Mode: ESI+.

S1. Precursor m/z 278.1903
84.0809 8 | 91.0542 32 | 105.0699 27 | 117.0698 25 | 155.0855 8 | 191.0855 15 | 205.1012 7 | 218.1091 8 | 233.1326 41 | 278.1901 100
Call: Level 2: Amitriptyline | C20H23N | [M+H]+ | C(C=C1c2ccccc2CCc2ccccc21)CN(C)C. Compound class: Benzenoids / Dibenzocycloheptenes. RT = 3.7 min.
Fragment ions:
m/z 278.1901 C20H24N+ precursor
m/z 233.1326 C18H17+ loss of C2H7N
m/z 218.1091 C17H14+•
m/z 205.1012 C16H13+ (piece *C=C1c2ccccc2CCc2ccccc21)
m/z 191.0855 C15H11+ loss of C5H13N
m/z 155.0855 C12H11+
m/z 117.0698 C9H9+
m/z 105.0699 C8H9+
m/z 91.0542 C7H7+ benzyl/tropylium
m/z 84.0809 C5H10N+

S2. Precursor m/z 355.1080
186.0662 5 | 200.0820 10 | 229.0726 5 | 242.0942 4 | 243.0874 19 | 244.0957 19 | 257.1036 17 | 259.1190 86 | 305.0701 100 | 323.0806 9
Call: Ion C14H19N4O5S+, likely [M+H]+ of C14H18N4O5S; structure open. RT = 3.5 min.
Fragment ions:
m/z 323.0806 C13H15N4O4S+ loss of CH4O
m/z 305.0701 C13H13N4O3S+ loss of CH6O2
m/z 259.1190 C13H15N4O2+ loss of CH4O3S
m/z 257.1036 C13H13N4O2+ loss of CH6O3S
m/z 244.0957 C12H12N4O2+•
m/z 243.0874 C12H11N4O2+
m/z 229.0726 C11H9N4O2+
m/z 200.0820 C11H10N3O+
m/z 186.0662 C10H8N3O+

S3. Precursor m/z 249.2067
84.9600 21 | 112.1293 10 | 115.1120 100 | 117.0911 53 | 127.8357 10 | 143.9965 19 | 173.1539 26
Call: Ion C13H29O4+, likely [M+H]+ of C13H28O4; structure open. Likely class: Organooxygen compounds. RT = 3.9 min.
Fragment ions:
m/z 173.1539 C10H21O2+ loss of C3H8O2
m/z 117.0911 C6H13O2+
m/z 115.1120 C7H15O+
Possible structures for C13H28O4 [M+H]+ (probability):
Tri(propylene glycol) butyl ether, CCCCOCC(C)OCC(C)OCC(C)O (30%)
2-[2-(2-butoxypropoxy)propoxy]propan-1-ol, CCCCOC(C)COC(C)COC(C)CO (8%)
1-[1-(2-butoxypropoxy)propan-2-yloxy]propan-2-ol, CCCCOC(C)COCC(C)OCC(C)O (4%)
none of these (58%)

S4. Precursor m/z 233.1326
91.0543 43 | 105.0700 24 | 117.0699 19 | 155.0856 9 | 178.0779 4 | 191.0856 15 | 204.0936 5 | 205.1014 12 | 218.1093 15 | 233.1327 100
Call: The ion is C18H17+. May be an in-source fragment of S1. RT = 3.7 min.
Fragment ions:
m/z 233.1327 C18H17+ precursor
m/z 218.1093 C17H14+•
m/z 205.1014 C16H13+ loss of C2H4
m/z 204.0936 C16H12+•
m/z 191.0856 C15H11+ loss of C3H6
m/z 155.0856 C12H11+ loss of C6H6
m/z 117.0699 C9H9+
m/z 105.0700 C8H9+
m/z 91.0543 C7H7+

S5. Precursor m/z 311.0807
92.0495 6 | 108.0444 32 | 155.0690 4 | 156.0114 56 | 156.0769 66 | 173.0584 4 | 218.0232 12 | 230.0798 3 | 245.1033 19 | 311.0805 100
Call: Sulfadimethoxine, C12H14N4O4S, [M+H]+, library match (level 2). SMILES COc1cc(NS(=O)(=O)c2ccc(N)cc2)nc(OC)n1. Compound class: Benzenoids / Benzene and substituted derivatives. RT = 3.1 min.
Fragment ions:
m/z 311.0805 C12H15N4O4S+ precursor
m/z 245.1033 C12H13N4O2+ loss of H2O2S
m/z 218.0232 C6H8N3O4S+ (piece *S(=O)(=O)Nc1cc(OC)nc(OC)n1)
m/z 156.0769 C6H10N3O2+ (piece *Nc1cc(OC)nc(OC)n1)
m/z 156.0114 C6H6NO2S+ (piece *S(=O)(=O)c1ccc(N)cc1)
m/z 108.0444 C6H6NO+
m/z 92.0495 C6H6N+ (piece *c1ccc(N)cc1)

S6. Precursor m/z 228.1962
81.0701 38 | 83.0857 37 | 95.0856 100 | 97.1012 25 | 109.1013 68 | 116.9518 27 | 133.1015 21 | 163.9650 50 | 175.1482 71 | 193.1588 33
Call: The ion is C13H26NO2+. RT = 4.1 min.
Fragment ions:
m/z 193.1588 C13H21O+ loss of H2O + NH3
m/z 175.1482 C13H19+ loss of 2 H2O + NH3
m/z 133.1015 C10H13+ loss of C3H13NO2
m/z 109.1013 C8H13+
m/z 97.1012 C7H13+
m/z 95.0856 C7H11+
m/z 83.0857 C6H11+
m/z 81.0701 C6H9+

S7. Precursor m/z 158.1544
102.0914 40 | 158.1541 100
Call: Ion C9H20NO+, likely [M+H]+ of C9H19NO; structure open. RT = 4.0 min.
Fragment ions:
m/z 158.1541 C9H20NO+ precursor
m/z 102.0914 C5H12NO+ loss of C4H8

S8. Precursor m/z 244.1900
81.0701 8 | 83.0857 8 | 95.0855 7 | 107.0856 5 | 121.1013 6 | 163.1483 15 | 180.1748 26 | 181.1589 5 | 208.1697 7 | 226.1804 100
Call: Ion C13H26NO3+, likely [M+H]+ of C13H25NO3; structure open. Likely class: Fatty Acyls. RT = 3.7 min.
Fragment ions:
m/z 226.1804 C13H24NO2+ loss of H2O
m/z 208.1697 C13H22NO+ loss of 2 H2O
m/z 181.1589 C12H21O+ loss of CH5NO2
m/z 180.1748 C12H22N+ loss of CH2O2 + H2O
m/z 163.1483 C12H19+ loss of CH7NO3
m/z 121.1013 C9H13+
m/z 107.0856 C8H11+
m/z 95.0855 C7H11+
m/z 83.0857 C6H11+
m/z 81.0701 C6H9+
Possible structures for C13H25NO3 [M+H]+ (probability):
13-amino-13-oxotridecanoic acid, NC(=O)CCCCCCCCCCCC(=O)O (in silico) (21%)
none of these (79%)

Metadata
MS platform: Q Exactive
Sample: run type: pooled QC
Title: PCL1606-amyloliquefaciens defin
Tags: bacterial interactions
